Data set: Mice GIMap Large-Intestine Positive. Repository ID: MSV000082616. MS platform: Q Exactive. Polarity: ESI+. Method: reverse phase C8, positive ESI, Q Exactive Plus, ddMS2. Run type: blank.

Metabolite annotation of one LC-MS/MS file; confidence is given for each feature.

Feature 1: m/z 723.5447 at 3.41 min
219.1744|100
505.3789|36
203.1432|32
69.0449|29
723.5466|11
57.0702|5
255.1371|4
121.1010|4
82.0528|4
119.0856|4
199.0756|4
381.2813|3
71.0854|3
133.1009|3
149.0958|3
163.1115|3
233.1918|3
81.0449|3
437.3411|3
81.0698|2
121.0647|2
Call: No confident match or formula.

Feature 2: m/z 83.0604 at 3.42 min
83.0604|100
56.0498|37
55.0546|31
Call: C4H7N2+; most likely C4H6N2 as [M+H]+. No structure assigned. (p = 0.93).
Annotated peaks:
83.0604 C4H7N2+ precursor
56.0498 C3H6N+ (HCN lost)
Ranked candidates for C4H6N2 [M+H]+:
Fomepizole, Cc1cn[nH]c1: 19%
4-methylimidazole, Cc1cnc[nH]1: 5%
N-methylpyrazole, Cn1cccn1: 4%
5-methyl-1H-pyrazole, Cc1ccn[nH]1: 3%
1-Methylimidazole, Cn1ccnc1: 3%
none of these: 66%

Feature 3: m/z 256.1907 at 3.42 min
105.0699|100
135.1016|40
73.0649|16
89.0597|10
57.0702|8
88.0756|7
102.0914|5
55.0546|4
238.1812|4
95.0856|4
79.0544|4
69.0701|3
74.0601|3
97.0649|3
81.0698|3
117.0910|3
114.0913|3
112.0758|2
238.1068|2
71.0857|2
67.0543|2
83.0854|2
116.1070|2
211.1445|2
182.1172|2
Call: The ion is C14H26NO3+. (p = 1.00).
Annotated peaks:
238.1812 C14H24NO2+ (H2O lost)
135.1016 C6H15O3+
105.0699 C8H9+
73.0649 C4H9O+
57.0702 C4H9+
55.0546 C4H7+

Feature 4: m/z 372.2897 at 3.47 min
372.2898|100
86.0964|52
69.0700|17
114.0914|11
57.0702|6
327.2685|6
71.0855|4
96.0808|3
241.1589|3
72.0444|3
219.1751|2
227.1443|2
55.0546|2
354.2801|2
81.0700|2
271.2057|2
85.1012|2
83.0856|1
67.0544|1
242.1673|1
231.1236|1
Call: The ion is C24H38NO2+. (p = 0.99).
Annotated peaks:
372.2898 C24H38NO2+ precursor
327.2685 C23H35O+ (CH3NO lost)
241.1589 C17H21O+
219.1751 C15H23O+
114.0914 C6H12NO+
96.0808 C6H10N+
86.0964 C5H12N+
72.0444 C3H6NO+
71.0855 C5H11+
69.0700 C5H9+
57.0702 C4H9+

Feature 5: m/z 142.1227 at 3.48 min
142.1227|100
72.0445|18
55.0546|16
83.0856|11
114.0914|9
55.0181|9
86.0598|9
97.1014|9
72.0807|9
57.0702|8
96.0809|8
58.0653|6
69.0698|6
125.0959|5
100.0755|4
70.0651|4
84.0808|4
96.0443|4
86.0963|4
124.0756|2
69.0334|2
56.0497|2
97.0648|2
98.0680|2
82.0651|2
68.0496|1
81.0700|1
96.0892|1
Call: The ion is C8H16NO+. (p = 1.00).
Annotated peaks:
142.1227 C8H16NO+ precursor
125.0959 C8H13O+ (NH3 lost)
114.0914 C6H12NO+ (C2H4 lost)
100.0755 C5H10NO+ (C3H6 lost)
97.1014 C7H13+ (CH3NO lost)
97.0648 C6H9O+ (C2H7N lost)
96.0809 C6H10N+ (C2H6O lost)
86.0963 C5H12N+ (C3H4O lost)
86.0598 C4H8NO+ (C4H8 lost)
84.0808 C5H10N+ (C3H6O lost)
83.0856 C6H11+ (C2H5NO lost)
82.0651 C5H8N+ (C3H8O lost)
81.0700 C6H9+ (C2H7NO lost)
72.0807 C4H10N+ (C4H6O lost)
72.0445 C3H6NO+ (C5H10 lost)
70.0651 C4H8N+ (C4H8O lost)
69.0698 C5H9+ (C3H7NO lost)
69.0334 C4H5O+ (C4H11N lost)
68.0496 C4H6N+ (C4H10O lost)
58.0653 C3H8N+ (C5H8O lost)
57.0702 C4H9+ (C4H7NO lost)
56.0497 C3H6N+ (C5H10O lost)
55.0546 C4H7+ (C4H9NO lost)
55.0181 C3H3O+ (C5H13N lost)

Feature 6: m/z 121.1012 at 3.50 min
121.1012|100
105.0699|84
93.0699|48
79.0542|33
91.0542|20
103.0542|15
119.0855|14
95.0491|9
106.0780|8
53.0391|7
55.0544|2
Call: The ion is C9H13+. Class: Benzene and substituted derivatives. (p = 1.00).
Annotated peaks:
121.1012 C9H13+ precursor
105.0699 C8H9+ (CH4 lost)
93.0699 C7H9+ (C2H4 lost)
91.0542 C7H7+ (C2H6 lost)
79.0542 C6H7+ (C3H6 lost)
53.0391 C4H5+ (C5H8 lost)

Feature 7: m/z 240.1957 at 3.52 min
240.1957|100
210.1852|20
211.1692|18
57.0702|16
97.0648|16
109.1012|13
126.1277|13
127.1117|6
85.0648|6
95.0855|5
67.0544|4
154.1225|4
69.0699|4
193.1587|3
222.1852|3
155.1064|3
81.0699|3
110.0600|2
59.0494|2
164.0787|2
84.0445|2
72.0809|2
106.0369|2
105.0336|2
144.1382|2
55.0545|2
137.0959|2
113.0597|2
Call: The ion is C14H26NO2+. (p = 0.98).
Annotated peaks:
240.1957 C14H26NO2+ precursor
222.1852 C14H24NO+ (H2O lost)
211.1692 C13H23O2+ (CH3N lost)
210.1852 C13H24NO+ (CH2O lost)
193.1587 C13H21O+ (CH5NO lost)
155.1064 C9H15O2+ (C5H11N lost)
154.1225 C9H16NO+ (C5H10O lost)
144.1382 C8H18NO+ (C6H8O lost)
137.0959 C9H13O+
127.1117 C8H15O+
126.1277 C8H16N+
113.0597 C6H9O2+
110.0600 C6H8NO+
109.1012 C8H13+
105.0336 C7H5O+
97.0648 C6H9O+
95.0855 C7H11+
85.0648 C5H9O+
84.0445 C4H6NO+
81.0699 C6H9+
72.0809 C4H10N+
69.0699 C5H9+
67.0544 C5H7+
59.0494 C3H7O+
57.0702 C4H9+
55.0545 C4H7+

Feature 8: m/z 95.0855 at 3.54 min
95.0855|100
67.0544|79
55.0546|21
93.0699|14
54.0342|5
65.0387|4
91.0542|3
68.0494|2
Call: The ion is C7H11+. (p = 1.00).
Annotated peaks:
95.0855 C7H11+ precursor
67.0544 C5H7+ (C2H4 lost)
65.0387 C5H5+ (C2H6 lost)
55.0546 C4H7+ (C3H4 lost)

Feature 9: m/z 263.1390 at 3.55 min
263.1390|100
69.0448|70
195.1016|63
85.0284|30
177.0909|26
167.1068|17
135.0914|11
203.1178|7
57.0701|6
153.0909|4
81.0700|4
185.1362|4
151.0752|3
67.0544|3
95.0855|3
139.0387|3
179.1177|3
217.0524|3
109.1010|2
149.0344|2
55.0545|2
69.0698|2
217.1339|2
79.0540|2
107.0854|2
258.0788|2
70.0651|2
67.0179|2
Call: The ion is C14H19N2O3+. (p = 0.99).
Annotated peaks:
263.1390 C14H19N2O3+ precursor
203.1178 C12H15N2O+ (C2H4O2 lost)
195.1016 C11H15O3+ (C3H4N2 lost)
177.0909 C11H13O2+ (C3H6N2O lost)
167.1068 C10H15O2+ (C4H4N2O lost)
153.0909 C9H13O2+
151.0752 C9H11O2+
135.0914 C8H11N2+
95.0855 C7H11+
85.0284 C4H5O2+
81.0700 C6H9+
69.0448 C3H5N2+
67.0544 C5H7+
57.0701 C4H9+

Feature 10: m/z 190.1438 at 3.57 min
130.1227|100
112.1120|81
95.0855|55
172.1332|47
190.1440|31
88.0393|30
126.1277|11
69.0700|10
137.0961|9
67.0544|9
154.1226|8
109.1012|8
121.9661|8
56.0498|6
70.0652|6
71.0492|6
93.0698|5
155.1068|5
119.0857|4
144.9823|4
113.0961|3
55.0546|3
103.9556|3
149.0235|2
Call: The ion is C9H20NO3+. Class: Carboxylic acids and derivatives. (p = 1.00).
Annotated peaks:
190.1440 C9H20NO3+ precursor
172.1332 C9H18NO2+ (H2O lost)
155.1068 C9H15O2+ (H2O + NH3 lost)
154.1226 C9H16NO+ (2 H2O lost)
137.0961 C9H13O+ (2 H2O + NH3 lost)
130.1227 C7H16NO+ (C2H4O2 lost)
126.1277 C8H16N+ (CH2O2 + H2O lost)
112.1120 C7H14N+ (C2H6O3 lost)
109.1012 C8H13+ (CH7NO3 lost)
95.0855 C7H11+ (C2H9NO3 lost)
93.0698 C7H9+ (C2H11NO3 lost)
88.0393 C3H6NO2+
71.0492 C4H7O+
70.0652 C4H8N+
69.0700 C5H9+
67.0544 C5H7+
56.0498 C3H6N+

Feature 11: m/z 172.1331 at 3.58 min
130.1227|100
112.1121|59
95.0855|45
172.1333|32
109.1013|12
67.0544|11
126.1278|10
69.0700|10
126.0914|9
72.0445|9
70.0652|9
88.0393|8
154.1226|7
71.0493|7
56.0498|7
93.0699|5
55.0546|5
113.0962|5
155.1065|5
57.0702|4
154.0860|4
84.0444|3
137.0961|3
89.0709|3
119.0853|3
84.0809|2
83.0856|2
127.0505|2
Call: The ion is C9H18NO2+. (p = 0.99) Co-elutes with 10, which gives this ion as a fragment: possibly formed in the source.
Annotated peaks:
172.1333 C9H18NO2+ precursor
155.1065 C9H15O2+ (NH3 lost)
154.1226 C9H16NO+ (H2O lost)
130.1227 C7H16NO+ (C2H2O lost)
126.1278 C8H16N+ (CH2O2 lost)
126.0914 C7H12NO+ (C2H6O lost)
113.0962 C7H13O+ (C2H5NO lost)
112.1121 C7H14N+ (C2H4O2 lost)
109.1013 C8H13+ (CH5NO2 lost)
95.0855 C7H11+ (C2H7NO2 lost)
93.0699 C7H9+ (C2H9NO2 lost)
88.0393 C3H6NO2+ (C6H12 lost)
72.0445 C3H6NO+
71.0493 C4H7O+
70.0652 C4H8N+
69.0700 C5H9+
67.0544 C5H7+
56.0498 C3H6N+
55.0546 C4H7+

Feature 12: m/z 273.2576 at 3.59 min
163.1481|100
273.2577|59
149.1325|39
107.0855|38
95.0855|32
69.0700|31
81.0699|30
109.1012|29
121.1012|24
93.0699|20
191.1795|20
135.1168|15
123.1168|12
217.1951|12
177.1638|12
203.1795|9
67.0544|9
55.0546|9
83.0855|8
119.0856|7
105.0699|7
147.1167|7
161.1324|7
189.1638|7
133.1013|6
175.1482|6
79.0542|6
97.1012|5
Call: The ion is C20H33+. (p = 1.00).
Annotated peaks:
273.2577 C20H33+ precursor
217.1951 C16H25+ (C4H8 lost)
203.1795 C15H23+ (C5H10 lost)
191.1795 C14H23+ (C6H10 lost)
189.1638 C14H21+ (C6H12 lost)
177.1638 C13H21+ (C7H12 lost)
175.1482 C13H19+ (C7H14 lost)
163.1481 C12H19+
161.1324 C12H17+
149.1325 C11H17+
147.1167 C11H15+
135.1168 C10H15+
133.1013 C10H13+
123.1168 C9H15+
121.1012 C9H13+
119.0856 C9H11+
109.1012 C8H13+
107.0855 C8H11+
105.0699 C8H9+
97.1012 C7H13+
95.0855 C7H11+
93.0699 C7H9+
83.0855 C6H11+
81.0699 C6H9+
79.0542 C6H7+
69.0700 C5H9+
67.0544 C5H7+
55.0546 C4H7+

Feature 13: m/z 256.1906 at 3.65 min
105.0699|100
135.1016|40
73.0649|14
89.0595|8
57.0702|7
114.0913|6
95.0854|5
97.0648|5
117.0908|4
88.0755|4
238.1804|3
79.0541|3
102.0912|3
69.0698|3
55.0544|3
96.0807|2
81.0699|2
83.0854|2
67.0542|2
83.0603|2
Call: The ion is C14H26NO3+. Class: Benzene and substituted derivatives. (p = 1.00).
Annotated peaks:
135.1016 C6H15O3+
105.0699 C8H9+
97.0648 C6H9O+
95.0854 C7H11+
73.0649 C4H9O+
57.0702 C4H9+

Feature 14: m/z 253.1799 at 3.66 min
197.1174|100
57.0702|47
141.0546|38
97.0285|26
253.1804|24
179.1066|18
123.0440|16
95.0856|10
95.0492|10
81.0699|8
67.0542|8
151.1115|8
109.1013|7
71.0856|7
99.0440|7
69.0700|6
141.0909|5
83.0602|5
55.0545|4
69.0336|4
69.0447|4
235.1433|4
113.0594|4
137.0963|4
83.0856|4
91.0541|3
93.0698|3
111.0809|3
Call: C15H25O3+; most likely C15H24O3 as [M+H]+. No structure assigned. (p = 0.92).
Annotated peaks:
253.1804 C15H25O3+ precursor
197.1174 C11H17O3+ (C4H8 lost)
179.1066 C11H15O2+ (C4H10O lost)
151.1115 C10H15O+
141.0909 C8H13O2+
141.0546 C7H9O3+
123.0440 C7H7O2+
109.1013 C8H13+
99.0440 C5H7O2+
97.0285 C5H5O2+
95.0856 C7H11+
95.0492 C6H7O+
81.0699 C6H9+
71.0856 C5H11+
69.0700 C5H9+
69.0336 C4H5O+
67.0542 C5H7+
57.0702 C4H9+
55.0545 C4H7+
Ranked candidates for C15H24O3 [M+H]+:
5,7-ditert-butyl-8-oxabicyclo[3.2.1]octane-3,6-dione, CC(C)(C)C1C(=O)C2(C(C)(C)C)CC(=O)CC1O2: 9%
CC(C)(C)CC(=O)C=CC=CC(=O)OC(C)(C)C (in silico): 4%
none of these: 87%

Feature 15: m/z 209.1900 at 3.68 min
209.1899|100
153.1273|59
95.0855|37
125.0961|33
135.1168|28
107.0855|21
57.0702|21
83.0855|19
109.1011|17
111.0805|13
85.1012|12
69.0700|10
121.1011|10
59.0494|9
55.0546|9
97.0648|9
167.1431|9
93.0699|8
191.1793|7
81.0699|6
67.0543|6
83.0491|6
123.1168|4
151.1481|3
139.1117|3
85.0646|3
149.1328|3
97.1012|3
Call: The ion is C14H25O+. (p = 1.00).
Annotated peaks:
209.1899 C14H25O+ precursor
191.1793 C14H23+ (H2O lost)
167.1431 C11H19O+ (C3H6 lost)
153.1273 C10H17O+ (C4H8 lost)
151.1481 C11H19+ (C3H6O lost)
149.1328 C11H17+ (C3H8O lost)
139.1117 C9H15O+ (C5H10 lost)
135.1168 C10H15+ (C4H10O lost)
125.0961 C8H13O+ (C6H12 lost)
123.1168 C9H15+ (C5H10O lost)
121.1011 C9H13+ (C5H12O lost)
111.0805 C7H11O+ (C7H14 lost)
109.1011 C8H13+
107.0855 C8H11+
97.1012 C7H13+
97.0648 C6H9O+
95.0855 C7H11+
93.0699 C7H9+
85.1012 C6H13+
85.0646 C5H9O+
83.0855 C6H11+
83.0491 C5H7O+
81.0699 C6H9+
69.0700 C5H9+
67.0543 C5H7+
59.0494 C3H7O+
57.0702 C4H9+
55.0546 C4H7+
Ranked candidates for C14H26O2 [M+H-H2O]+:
2,4,7,9-Tetramethyl-5-decyne-4,7-diol, CC(C)CC(C)(O)C#CC(C)(O)CC(C)C: 30%
none of these: 70%

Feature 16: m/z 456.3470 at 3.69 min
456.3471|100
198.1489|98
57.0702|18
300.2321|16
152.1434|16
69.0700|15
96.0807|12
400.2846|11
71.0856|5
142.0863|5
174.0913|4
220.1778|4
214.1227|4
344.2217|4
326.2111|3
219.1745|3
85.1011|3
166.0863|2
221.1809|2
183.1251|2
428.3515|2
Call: Best formula C29H45NO3 as [M+H]+; not identified further.
Annotated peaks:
456.3471 C29H46NO3+ precursor
400.2846 C25H38NO3+ (C4H8 lost)
300.2321 C20H30NO+
198.1489 C11H20NO2+
174.0913 C11H12NO+
152.1434 C10H18N+
142.0863 C7H12NO2+
96.0807 C6H10N+
71.0856 C5H11+
69.0700 C5H9+
57.0702 C4H9+

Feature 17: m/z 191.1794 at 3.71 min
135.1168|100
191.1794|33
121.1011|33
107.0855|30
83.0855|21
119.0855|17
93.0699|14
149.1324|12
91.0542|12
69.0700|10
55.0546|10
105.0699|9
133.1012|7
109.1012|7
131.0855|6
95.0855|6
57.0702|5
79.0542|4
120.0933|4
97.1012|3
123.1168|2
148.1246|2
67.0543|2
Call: The ion is C14H23+. (p = 1.00).
Annotated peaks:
191.1794 C14H23+ precursor
149.1324 C11H17+ (C3H6 lost)
135.1168 C10H15+ (C4H8 lost)
133.1012 C10H13+ (C4H10 lost)
121.1011 C9H13+ (C5H10 lost)
119.0855 C9H11+ (C5H12 lost)
109.1012 C8H13+ (C6H10 lost)
107.0855 C8H11+ (C6H12 lost)
105.0699 C8H9+ (C6H14 lost)
95.0855 C7H11+ (C7H12 lost)
93.0699 C7H9+ (C7H14 lost)
91.0542 C7H7+
83.0855 C6H11+
79.0542 C6H7+
69.0700 C5H9+
57.0702 C4H9+
55.0546 C4H7+

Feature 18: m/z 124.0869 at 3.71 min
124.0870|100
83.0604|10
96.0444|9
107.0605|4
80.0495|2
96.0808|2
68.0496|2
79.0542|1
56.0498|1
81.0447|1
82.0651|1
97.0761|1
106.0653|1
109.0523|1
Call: The ion is C6H10N3+. (p = 1.00).
Annotated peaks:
124.0870 C6H10N3+ precursor
107.0605 C6H7N2+ (NH3 lost)
97.0761 C5H9N2+ (HCN lost)
83.0604 C4H7N2+ (C2H3N lost)
82.0651 C5H8N+ (CH2N2 lost)
81.0447 C4H5N2+ (C2H5N lost)
80.0495 C5H6N+ (CH4N2 lost)
68.0496 C4H6N+ (C2H4N2 lost)
56.0498 C3H6N+ (C3H4N2 lost)

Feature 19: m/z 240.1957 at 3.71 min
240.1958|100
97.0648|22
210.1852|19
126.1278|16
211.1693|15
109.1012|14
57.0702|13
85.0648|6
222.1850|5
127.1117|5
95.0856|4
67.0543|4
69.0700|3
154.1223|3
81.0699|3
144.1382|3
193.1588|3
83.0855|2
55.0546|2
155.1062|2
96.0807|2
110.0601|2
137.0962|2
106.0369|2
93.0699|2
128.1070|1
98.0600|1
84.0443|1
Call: The ion is C14H26NO2+. (p = 0.98).
Annotated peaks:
240.1958 C14H26NO2+ precursor
222.1850 C14H24NO+ (H2O lost)
211.1693 C13H23O2+ (CH3N lost)
210.1852 C13H24NO+ (CH2O lost)
193.1588 C13H21O+ (CH5NO lost)
155.1062 C9H15O2+ (C5H11N lost)
154.1223 C9H16NO+ (C5H10O lost)
144.1382 C8H18NO+ (C6H8O lost)
137.0962 C9H13O+
128.1070 C7H14NO+
127.1117 C8H15O+
126.1278 C8H16N+
110.0601 C6H8NO+
109.1012 C8H13+
98.0600 C5H8NO+
97.0648 C6H9O+
96.0807 C6H10N+
95.0856 C7H11+
93.0699 C7H9+
85.0648 C5H9O+
84.0443 C4H6NO+
83.0855 C6H11+
81.0699 C6H9+
69.0700 C5H9+
67.0543 C5H7+
57.0702 C4H9+
55.0546 C4H7+

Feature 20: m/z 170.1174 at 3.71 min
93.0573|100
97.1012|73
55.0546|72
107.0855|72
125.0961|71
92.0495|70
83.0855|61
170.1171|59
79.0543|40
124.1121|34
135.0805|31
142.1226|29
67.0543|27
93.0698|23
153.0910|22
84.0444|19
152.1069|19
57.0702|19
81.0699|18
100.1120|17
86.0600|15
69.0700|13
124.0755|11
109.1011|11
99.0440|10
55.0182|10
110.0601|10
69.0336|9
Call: The ion is C9H16NO2+. (p = 1.00).
Annotated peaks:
170.1171 C9H16NO2+ precursor
153.0910 C9H13O2+ (NH3 lost)
152.1069 C9H14NO+ (H2O lost)
142.1226 C8H16NO+ (CO lost)
135.0805 C9H11O+ (H2O + NH3 lost)
125.0961 C8H13O+ (CH3NO lost)
124.1121 C8H14N+ (CH2O2 lost)
124.0755 C7H10NO+ (C2H6O lost)
110.0601 C6H8NO+ (C3H8O lost)
109.1011 C8H13+ (CH3NO2 lost)
107.0855 C8H11+ (CH5NO2 lost)
100.1120 C6H14N+ (C3H2O2 lost)
99.0440 C5H7O2+ (C4H9N lost)
97.1012 C7H13+ (C2H3NO2 lost)
93.0698 C7H9+ (C2H7NO2 lost)
93.0573 C6H7N+•
92.0495 C6H6N+ (C3H10O2 lost)
86.0600 C4H8NO+ (C5H8O lost)
84.0444 C4H6NO+ (C5H10O lost)
83.0855 C6H11+ (C3H5NO2 lost)
81.0699 C6H9+ (C3H7NO2 lost)
79.0543 C6H7+ (C3H9NO2 lost)
69.0700 C5H9+
69.0336 C4H5O+
67.0543 C5H7+
57.0702 C4H9+
55.0546 C4H7+
55.0182 C3H3O+

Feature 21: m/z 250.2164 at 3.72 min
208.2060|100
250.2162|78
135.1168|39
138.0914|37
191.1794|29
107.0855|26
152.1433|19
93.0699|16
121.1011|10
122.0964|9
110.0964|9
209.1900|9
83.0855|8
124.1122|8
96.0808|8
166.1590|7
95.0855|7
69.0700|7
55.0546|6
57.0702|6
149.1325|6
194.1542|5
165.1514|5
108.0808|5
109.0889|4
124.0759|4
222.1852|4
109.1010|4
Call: The ion is C16H28NO+. (p = 0.99).
Annotated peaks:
250.2162 C16H28NO+ precursor
222.1852 C14H24NO+ (C2H4 lost)
209.1900 C14H25O+ (C2H3N lost)
208.2060 C14H26N+ (C2H2O lost)
194.1542 C12H20NO+ (C4H8 lost)
191.1794 C14H23+ (C2H5NO lost)
166.1590 C11H20N+ (C5H8O lost)
152.1433 C10H18N+ (C6H10O lost)
149.1325 C11H17+
138.0914 C8H12NO+
135.1168 C10H15+
124.1122 C8H14N+
124.0759 C7H10NO+
122.0964 C8H12N+
121.1011 C9H13+
110.0964 C7H12N+
109.1010 C8H13+
108.0808 C7H10N+
107.0855 C8H11+
96.0808 C6H10N+
95.0855 C7H11+
93.0699 C7H9+
83.0855 C6H11+
69.0700 C5H9+
57.0702 C4H9+
55.0546 C4H7+

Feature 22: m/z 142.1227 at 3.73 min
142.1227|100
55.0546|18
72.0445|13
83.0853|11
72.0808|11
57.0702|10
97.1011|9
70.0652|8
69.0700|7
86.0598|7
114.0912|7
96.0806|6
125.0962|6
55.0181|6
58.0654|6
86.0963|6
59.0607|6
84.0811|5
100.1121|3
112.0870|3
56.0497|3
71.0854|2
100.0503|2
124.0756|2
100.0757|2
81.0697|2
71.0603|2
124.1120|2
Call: The ion is C8H16NO+. Possibly formed in the source. (p = 1.00).
Annotated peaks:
142.1227 C8H16NO+ precursor
125.0962 C8H13O+ (NH3 lost)
124.1120 C8H14N+ (H2O lost)
114.0912 C6H12NO+ (C2H4 lost)
100.1121 C6H14N+ (C2H2O lost)
100.0757 C5H10NO+ (C3H6 lost)
97.1011 C7H13+ (CH3NO lost)
96.0806 C6H10N+ (C2H6O lost)
86.0963 C5H12N+ (C3H4O lost)
86.0598 C4H8NO+ (C4H8 lost)
84.0811 C5H10N+ (C3H6O lost)
83.0853 C6H11+ (C2H5NO lost)
81.0697 C6H9+ (C2H7NO lost)
72.0808 C4H10N+ (C4H6O lost)
72.0445 C3H6NO+ (C5H10 lost)
71.0854 C5H11+ (C3H5NO lost)
70.0652 C4H8N+ (C4H8O lost)
69.0700 C5H9+ (C3H7NO lost)
58.0654 C3H8N+ (C5H8O lost)
57.0702 C4H9+ (C4H7NO lost)
56.0497 C3H6N+ (C5H10O lost)
55.0546 C4H7+ (C4H9NO lost)
55.0181 C3H3O+ (C5H13N lost)
